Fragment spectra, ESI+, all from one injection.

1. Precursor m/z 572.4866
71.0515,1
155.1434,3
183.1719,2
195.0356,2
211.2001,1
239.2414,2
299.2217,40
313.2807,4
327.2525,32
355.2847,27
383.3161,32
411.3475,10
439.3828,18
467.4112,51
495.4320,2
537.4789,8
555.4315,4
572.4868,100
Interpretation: The ion is C33H66NO6+. Likely class: Glycerolipids. RT 441 s.
Peaks: 155.1434 C10H19O+; 299.2217 C17H31O4+; 327.2525 C19H35O4+; 355.2847 C21H39O4+; 383.3161 C23H43O4+; 411.3475 C25H47O4+; 439.3828 C30H49NO+•; 467.4112 C29H55O4+; 572.4868 C33H66NO6+ precursor

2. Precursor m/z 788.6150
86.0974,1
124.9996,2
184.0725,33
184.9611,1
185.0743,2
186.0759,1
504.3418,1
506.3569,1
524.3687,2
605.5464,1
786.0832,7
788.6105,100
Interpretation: Level 3: PC 36:1 | C44H86NO8P | [M+H]+. RT 449 s.
Peaks: 124.9996 C2H6O4P+; 184.0725 C5H15NO4P+; 524.3687 C26H55NO7P+; 788.6105 C44H87NO8P+ precursor

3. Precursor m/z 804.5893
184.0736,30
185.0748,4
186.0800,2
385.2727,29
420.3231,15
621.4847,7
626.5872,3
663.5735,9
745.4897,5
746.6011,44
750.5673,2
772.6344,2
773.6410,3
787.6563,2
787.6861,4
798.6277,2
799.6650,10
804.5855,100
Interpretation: The ion is C47H83NO7P+. Likely class: Glycerophospholipids. RT 471 s.
Peaks: 184.0736 C5H15NO4P+; 420.3231 C22H47NO4P+; 626.5872 C42H76NO2+; 663.5735 C45H75O3+; 804.5855 C47H83NO7P+ precursor

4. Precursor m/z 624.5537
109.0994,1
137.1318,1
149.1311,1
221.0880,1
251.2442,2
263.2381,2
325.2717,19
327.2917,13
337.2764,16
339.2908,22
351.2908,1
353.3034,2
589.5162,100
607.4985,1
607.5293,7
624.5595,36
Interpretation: DG 35:2, C38H70O5, [M+NH4]+; diacylglycerol by its class-specific fragments. RT 474 s.
Peaks: 325.2717 C20H37O3+; 327.2917 C23H37N+•; 337.2764 C24H35N+•; 339.2908 C21H39O3+; 589.5162 C38H69O4+; 607.5293 C38H71O5+; 624.5595 C38H74NO5+ precursor

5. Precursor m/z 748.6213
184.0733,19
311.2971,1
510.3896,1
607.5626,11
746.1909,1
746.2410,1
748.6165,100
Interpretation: ether phosphatidylcholine; PC O-34:0; C42H86NO7P; [M+H]+. Only the total of carbons and double bonds is known. RT 474 s.
Peaks: 184.0733 C5H15NO4P+; 510.3896 C26H57NO6P+; 607.5626 C39H75O4+; 748.6165 C42H87NO7P+ precursor

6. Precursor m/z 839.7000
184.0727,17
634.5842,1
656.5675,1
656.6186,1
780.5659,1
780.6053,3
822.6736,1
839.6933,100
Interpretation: sphingomyelin; SM 44:3;O2; C49H95N2O6P; [M+H]+. RT 485 s.
Peaks: 184.0727 C5H15NO4P+; 839.6933 C49H96N2O6P+ precursor

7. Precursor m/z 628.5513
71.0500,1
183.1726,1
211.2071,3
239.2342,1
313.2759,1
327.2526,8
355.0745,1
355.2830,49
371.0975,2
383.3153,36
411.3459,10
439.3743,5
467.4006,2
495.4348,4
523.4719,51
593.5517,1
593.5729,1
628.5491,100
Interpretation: C37H74NO6+; most likely C37H70O6 as [M+NH4]+. No structure assigned. Likely class: Glycerolipids. RT 506 s.
Peaks: 327.2526 C19H35O4+; 355.2830 C21H39O4+; 383.3153 C23H43O4+; 411.3459 C25H47O4+; 523.4719 C33H63O4+; 628.5491 C37H74NO6+ precursor

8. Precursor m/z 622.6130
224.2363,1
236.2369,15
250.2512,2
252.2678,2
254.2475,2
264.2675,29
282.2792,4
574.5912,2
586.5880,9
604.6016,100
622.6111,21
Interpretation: C40H80NO3+; most likely C40H79NO3 as [M+H]+. No structure assigned. Likely class: Sphingolipids. RT 515 s.
Peaks: 236.2369 C16H30N+; 264.2675 C18H34N+; 604.6016 C40H78NO2+; 622.6111 C40H80NO3+ precursor

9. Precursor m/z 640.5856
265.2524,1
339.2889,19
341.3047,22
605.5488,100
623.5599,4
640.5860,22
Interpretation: Fragments are those of a diacylglycerol. Mass fits DG 18:0_18:1, C39H74O5, as [M+NH4]+. RT 515 s.
Peaks: 339.2889 C21H39O3+; 341.3047 C21H41O3+; 605.5488 C39H73O4+; 623.5599 C39H75O5+; 640.5860 C39H78NO5+ precursor

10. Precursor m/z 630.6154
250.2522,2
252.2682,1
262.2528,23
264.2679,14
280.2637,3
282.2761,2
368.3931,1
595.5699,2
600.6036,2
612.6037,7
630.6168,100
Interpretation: The ion is C42H80NO2+. Likely class: Fatty Acyls. RT 517 s.
Peaks: 250.2522 C17H32N+; 262.2528 C18H32N+; 264.2679 C18H34N+; 280.2637 C18H34NO+; 612.6037 C42H78NO+; 630.6168 C42H80NO2+ precursor

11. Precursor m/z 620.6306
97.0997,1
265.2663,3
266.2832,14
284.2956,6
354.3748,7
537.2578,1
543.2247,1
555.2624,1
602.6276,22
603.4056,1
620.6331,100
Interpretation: The ion is C41H82NO2+. Likely class: Sphingolipids. RT 535 s.
Ranked candidates for C41H81NO2 [M+H]+: CCCCCCCCCCCCCC=CC(O)C(C)NC(=O)CCCCCCCCCCCCCCCCCCCCCC (in silico), p=0.21; something else, p=0.79
Peaks: 266.2832 C18H36N+; 284.2956 C18H38NO+; 354.3748 C23H48NO+; 602.6276 C41H80NO+; 620.6331 C41H82NO2+ precursor

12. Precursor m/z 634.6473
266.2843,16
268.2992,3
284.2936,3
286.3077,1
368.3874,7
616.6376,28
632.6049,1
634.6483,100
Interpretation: The ion is C42H84NO2+. RT 543 s.
Peaks: 266.2843 C18H36N+; 268.2992 C18H38N+; 284.2936 C18H38NO+; 368.3874 C24H50NO+; 616.6376 C42H82NO+; 634.6483 C42H84NO2+ precursor

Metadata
Source: Homo sapiens
Treatment: before aromatase inhibitor therapy
Material: serum
Clinical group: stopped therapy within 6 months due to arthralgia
Method: positive mode
Time: baseline
Study: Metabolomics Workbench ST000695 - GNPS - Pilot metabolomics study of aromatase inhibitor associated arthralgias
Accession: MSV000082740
